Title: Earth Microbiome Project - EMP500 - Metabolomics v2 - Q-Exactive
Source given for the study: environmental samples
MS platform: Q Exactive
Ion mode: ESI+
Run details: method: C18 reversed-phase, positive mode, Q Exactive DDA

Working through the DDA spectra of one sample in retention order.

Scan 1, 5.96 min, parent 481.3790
* pico 67.0546 intens. 8.0 C5H7+
* pico 79.0545 intens. 8.5 C6H7+
* pico 81.0701 intens. 9.6 C6H9+
* pico 86.0965 intens. 13.4 C5H12N+
* pico 91.0542 intens. 9.8 C7H7+
* pico 93.0698 intens. 11.5 C7H9+
* pico 95.0854 intens. 10.6 C7H11+
* pico 96.0443 intens. 13.4 C5H6NO+
* pico 104.1069 intens. 100.0 C5H14NO+
* pico 105.0699 intens. 6.4 C8H9+
* pico 105.1103 intens. 26.1
* pico 108.0441 intens. 10.0 C6H6NO+
* pico 110.0599 intens. 5.3 C6H8NO+
* pico 117.0699 intens. 5.6 C9H9+
* pico 119.0858 intens. 10.5 C9H11+
* pico 124.9999 intens. 7.1
* pico 131.0855 intens. 7.7 C10H11+
* pico 145.1011 intens. 8.0 C11H13+
* pico 157.1011 intens. 5.6 C12H13+
* pico 184.0731 intens. 14.9
* pico 463.2219 intens. 5.3
* pico 463.3687 intens. 48.8 C31H47N2O+ (loss of H2O)
Assignment: Level 4: C31H48N2O2 | [M+H]+.

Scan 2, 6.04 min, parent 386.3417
* pico 67.0546 intens. 96.3 C5H7+
* pico 69.0703 intens. 24.9 C5H9+
* pico 79.0545 intens. 91.5 C6H7+
* pico 81.0701 intens. 100.0 C6H9+
* pico 91.0543 intens. 98.7 C7H7+
* pico 93.0699 intens. 89.7 C7H9+
* pico 95.0855 intens. 83.0 C7H11+
* pico 105.0699 intens. 66.9 C8H9+
* pico 107.0855 intens. 41.5 C8H11+
* pico 109.1011 intens. 26.1 C8H13+
* pico 117.0698 intens. 42.3 C9H9+
* pico 119.0855 intens. 58.0 C9H11+
* pico 121.1011 intens. 34.7
* pico 131.0856 intens. 68.5 C10H11+
* pico 133.1011 intens. 38.7 C10H13+
* pico 143.0856 intens. 23.7 C11H11+
* pico 145.1012 intens. 40.0 C11H13+
* pico 157.1012 intens. 22.4 C12H13+
* pico 159.1169 intens. 27.7 C12H15+
* pico 171.1168 intens. 24.2 C13H15+
* pico 368.3312 intens. 90.4 C26H42N+ (loss of H2O)
* pico 386.3413 intens. 64.1 C26H44NO+ (precursor)
Assignment: Composition C26H44NO+; not identified further. Estimated probability 0.99.

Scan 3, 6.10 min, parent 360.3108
* pico 56.0500 intens. 14.7 C3H6N+
* pico 67.0546 intens. 4.0 C5H7+
* pico 69.0703 intens. 2.3
* pico 79.0544 intens. 3.4
* pico 81.0699 intens. 5.2 C6H9+
* pico 83.0856 intens. 3.0
* pico 86.0601 intens. 13.7 C4H8NO+
* pico 91.0544 intens. 4.1 C7H7+
* pico 95.0856 intens. 5.9 C7H11+
* pico 104.0706 intens. 100.0 C4H10NO2+
* pico 105.0701 intens. 2.2
* pico 107.0855 intens. 2.0
* pico 109.1012 intens. 2.5
* pico 122.0812 intens. 16.1 C4H12NO3+
* pico 131.0856 intens. 2.0
* pico 342.2976 intens. 5.9
* pico 360.3098 intens. 17.1 C20H42NO4+ (precursor)
Assignment: Composition C20H42NO4+; not identified further. Estimated probability 1.00.
